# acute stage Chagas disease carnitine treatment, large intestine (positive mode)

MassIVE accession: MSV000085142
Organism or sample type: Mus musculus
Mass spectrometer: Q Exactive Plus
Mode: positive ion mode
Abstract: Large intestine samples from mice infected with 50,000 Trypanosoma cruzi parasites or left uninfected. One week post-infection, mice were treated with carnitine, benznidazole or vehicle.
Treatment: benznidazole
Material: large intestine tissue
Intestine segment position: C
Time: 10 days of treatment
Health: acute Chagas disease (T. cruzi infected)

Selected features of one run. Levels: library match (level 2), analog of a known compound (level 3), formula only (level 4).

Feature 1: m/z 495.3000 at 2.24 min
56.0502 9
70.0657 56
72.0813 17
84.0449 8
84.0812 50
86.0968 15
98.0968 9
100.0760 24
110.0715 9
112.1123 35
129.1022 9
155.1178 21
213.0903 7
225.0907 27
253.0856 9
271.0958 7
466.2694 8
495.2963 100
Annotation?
Ion C28H39N4O4+, likely [M+H]+ of C28H38N4O4; structure open. (p = 0.94).
Assigned peaks: 56.0502 C3H6N+; 70.0657 C4H8N+; 72.0813 C4H10N+; 84.0449 C4H6NO+; 84.0812 C5H10N+; 86.0968 C5H12N+; 98.0968 C6H12N+; 100.0760 C5H10NO+; 110.0715 C5H8N3+; 112.1123 C7H14N+; 129.1022 C6H13N2O+; 155.1178 C8H15N2O+; 213.0903 C12H11N3O+•; 225.0907 C15H13O2+; 253.0856 C16H13O3+; 466.2694 C27H36N3O4+ loss of CH3N; 495.2963 C28H39N4O4+ precursor
Chance of each structure for C28H38N4O4 [M+H]+: O=C1CC2NCCCNCCCCN(CCCN1)C(=O)CCc1ccc(O)c(c1)Oc1ccc2cc1 (in silico) (17%); O=C1CC2NCCCNCCCCN(CCCN1)C(=O)C(Cc1ccc(O)cc1)c1cc2ccc1O (in silico) (3%); not listed (80%)

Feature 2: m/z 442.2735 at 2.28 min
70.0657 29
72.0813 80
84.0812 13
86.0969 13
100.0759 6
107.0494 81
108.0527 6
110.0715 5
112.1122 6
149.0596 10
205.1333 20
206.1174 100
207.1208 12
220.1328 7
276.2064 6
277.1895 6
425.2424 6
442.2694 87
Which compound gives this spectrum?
Ion C25H36N3O4+, likely [M+H]+ of C25H35N3O4; structure open. Likely class: Phenols. (p = 0.97).
Assigned peaks: 70.0657 C4H8N+; 72.0813 C4H10N+; 84.0812 C5H10N+; 86.0969 C5H12N+; 100.0759 C5H10NO+; 107.0494 C7H7O+; 110.0715 C5H8N3+; 112.1122 C7H14N+; 149.0596 C9H9O2+; 205.1333 C12H17N2O+; 206.1174 C12H16NO2+; 220.1328 C13H18NO2+; 276.2064 C16H26N3O+ loss of C9H10O3; 425.2424 C25H33N2O4+ loss of NH3; 442.2694 C25H36N3O4+ precursor
Chance of each structure for C25H35N3O4 [M+H]+: NCCCCN(CCCNC(=O)CCc1ccc(O)cc1)C(=O)CCc1ccc(O)cc1 (in silico) (17%); O=C(CCc1ccc(O)cc1)NCCCCNCCCNC(=O)CCc1ccc(O)cc1 (in silico) (3%); not listed (80%)

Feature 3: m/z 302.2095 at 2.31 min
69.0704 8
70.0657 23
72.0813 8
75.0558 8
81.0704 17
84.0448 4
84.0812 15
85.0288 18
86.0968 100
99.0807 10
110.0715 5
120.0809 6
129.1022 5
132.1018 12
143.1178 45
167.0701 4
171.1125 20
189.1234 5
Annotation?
Ion C14H28N3O4+, likely [M+H]+ of C14H27N3O4; structure open. (p = 0.92).
Assigned peaks: 69.0704 C5H9+; 70.0657 C4H8N+; 72.0813 C4H10N+; 75.0558 C2H7N2O+; 81.0704 C6H9+; 84.0812 C5H10N+; 85.0288 C4H5O2+; 86.0968 C5H12N+; 99.0807 C6H11O+; 110.0715 C5H8N3+ loss of C9H20O4; 120.0809 C8H10N+ loss of C6H18N2O4; 129.1022 C6H13N2O+ loss of C8H15NO3; 132.1018 C6H14NO2+ loss of C8H14N2O2; 143.1178 C7H15N2O+ loss of C7H13NO3; 171.1125 C8H15N2O2+ loss of C6H13NO2; 189.1234 C8H17N2O3+ loss of C6H11NO
Chance of each structure for C14H27N3O4 [M+H]+: Gly-Ile-Ile, CCC(C)C(NC(=O)C(NC(=O)CN)C(C)CC)C(=O)O (17%); Gly-Leu-Ile, CCC(C)C(NC(=O)C(CC(C)C)NC(=O)CN)C(=O)O (5%); Gly-Ile-Leu, CCC(C)C(NC(=O)CN)C(=O)NC(CC(C)C)C(=O)O (4%); not listed (74%)

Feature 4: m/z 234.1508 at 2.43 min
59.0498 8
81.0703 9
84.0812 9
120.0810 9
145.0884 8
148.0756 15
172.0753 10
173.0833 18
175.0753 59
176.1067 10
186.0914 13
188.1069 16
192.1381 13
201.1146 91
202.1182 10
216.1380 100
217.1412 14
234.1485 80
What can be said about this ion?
Composition C14H20NO2+; not identified further. (p = 0.92).
Assigned peaks: 59.0498 C3H7O+ loss of C11H13NO; 81.0703 C6H9+ loss of C8H11NO2; 84.0812 C5H10N+ loss of C9H10O2; 120.0810 C8H10N+ loss of C6H10O2; 148.0756 C9H10NO+ loss of C5H10O; 172.0753 C11H10NO+ loss of C3H10O; 173.0833 C11H11NO+•; 175.0753 C11H11O2+ loss of C3H9N; 176.1067 C11H14NO+ loss of C3H6O; 186.0914 C12H12NO+ loss of C2H8O; 188.1069 C12H14NO+ loss of C2H6O; 192.1381 C12H18NO+ loss of C2H2O; 201.1146 C13H15NO+•; 216.1380 C14H18NO+ loss of H2O; 234.1485 C14H20NO2+ precursor

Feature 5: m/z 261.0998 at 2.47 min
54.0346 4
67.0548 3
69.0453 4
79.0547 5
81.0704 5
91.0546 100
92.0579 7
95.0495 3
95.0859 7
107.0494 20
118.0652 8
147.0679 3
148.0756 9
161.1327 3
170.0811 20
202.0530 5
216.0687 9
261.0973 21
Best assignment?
Formula C12H12N4O3, ion [M+H]+. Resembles Benznidazole (O=C(Cn1ccnc1[N+](=O)[O-])NCc1ccccc1) but not peak for peak; possibly an isomer.
Assigned peaks: 54.0346 C3H4N+; 69.0453 C3H5N2+ loss of C9H8N2O3; 79.0547 C6H7+ loss of C6H6N4O3; 91.0546 C7H7+ loss of C5H6N4O3; 95.0495 C6H7O+ loss of C6H6N4O2; 107.0494 C7H7O+ loss of C5H6N4O2; 118.0652 C8H8N+ loss of C4H5N3O3; 148.0756 C9H10NO+ loss of C3H3N3O2; 261.0973 C12H13N4O3+ precursor

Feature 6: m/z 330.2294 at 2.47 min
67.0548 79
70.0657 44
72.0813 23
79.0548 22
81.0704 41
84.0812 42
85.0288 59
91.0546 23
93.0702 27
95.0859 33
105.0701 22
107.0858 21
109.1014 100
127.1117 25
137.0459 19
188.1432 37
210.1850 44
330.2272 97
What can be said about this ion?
Level 3: CAR 10:1;O | C17H31NO5 | [M+H]+.
Assigned peaks: 67.0548 C5H7+; 70.0657 C4H8N+; 72.0813 C4H10N+; 79.0548 C6H7+; 81.0704 C6H9+; 84.0812 C5H10N+; 85.0288 C4H5O2+; 91.0546 C7H7+; 93.0702 C7H9+; 95.0859 C7H11+; 105.0701 C8H9+; 107.0858 C8H11+; 109.1014 C8H13+; 127.1117 C8H15O+; 210.1850 C13H24NO+ loss of C4H8O4; 330.2272 C17H32NO5+ precursor

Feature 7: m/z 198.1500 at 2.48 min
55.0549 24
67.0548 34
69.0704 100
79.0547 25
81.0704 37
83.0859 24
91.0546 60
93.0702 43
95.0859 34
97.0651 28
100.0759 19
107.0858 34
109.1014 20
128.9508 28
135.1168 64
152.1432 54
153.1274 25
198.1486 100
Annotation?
Composition C11H20NO2+; not identified further. (p = 1.00).
Assigned peaks: 55.0549 C4H7+ loss of C7H13NO2; 67.0548 C5H7+ loss of C6H13NO2; 69.0704 C5H9+ loss of C6H11NO2; 79.0547 C6H7+ loss of C5H13NO2; 81.0704 C6H9+ loss of C5H11NO2; 83.0859 C6H11+ loss of C5H9NO2; 91.0546 C7H7+ loss of C4H13NO2; 93.0702 C7H9+ loss of C4H11NO2; 95.0859 C7H11+ loss of C4H9NO2; 97.0651 C6H9O+ loss of C5H11NO; 100.0759 C5H10NO+ loss of C6H10O; 107.0858 C8H11+ loss of C3H9NO2; 109.1014 C8H13+ loss of C3H7NO2; 135.1168 C10H15+ loss of CH5NO2; 152.1432 C10H18N+ loss of CH2O2; 153.1274 C10H17O+ loss of CH3NO; 198.1486 C11H20NO2+ precursor
Chance of each structure: azacyclododecane-2,12-dione, O=C1CCCCCCCCCC(=O)N1 as [M+H]+ (9%); 11-amino-11-oxoundecanoic acid, NC(=O)CCCCCCCCCC(=O)O as [M+H-H2O]+ (in silico) (3%); not listed (88%)

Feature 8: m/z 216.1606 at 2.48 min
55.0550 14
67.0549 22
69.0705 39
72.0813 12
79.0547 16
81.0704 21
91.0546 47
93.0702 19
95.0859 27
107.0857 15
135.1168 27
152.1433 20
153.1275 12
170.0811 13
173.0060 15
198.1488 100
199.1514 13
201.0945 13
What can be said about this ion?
Composition C11H22NO3+; not identified further. (p = 0.92).
Assigned peaks: 55.0550 C4H7+ loss of C7H15NO3; 67.0549 C5H7+ loss of C6H15NO3; 69.0705 C5H9+ loss of C6H13NO3; 72.0813 C4H10N+ loss of C7H12O3; 79.0547 C6H7+ loss of C5H15NO3; 81.0704 C6H9+ loss of C5H13NO3; 91.0546 C7H7+ loss of C4H15NO3; 93.0702 C7H9+ loss of C4H13NO3; 95.0859 C7H11+ loss of C4H11NO3; 107.0857 C8H11+ loss of C3H11NO3; 135.1168 C10H15+ loss of CH7NO3; 152.1433 C10H18N+ loss of CH2O2 + H2O; 153.1275 C10H17O+ loss of CH5NO2; 198.1488 C11H20NO2+ loss of H2O
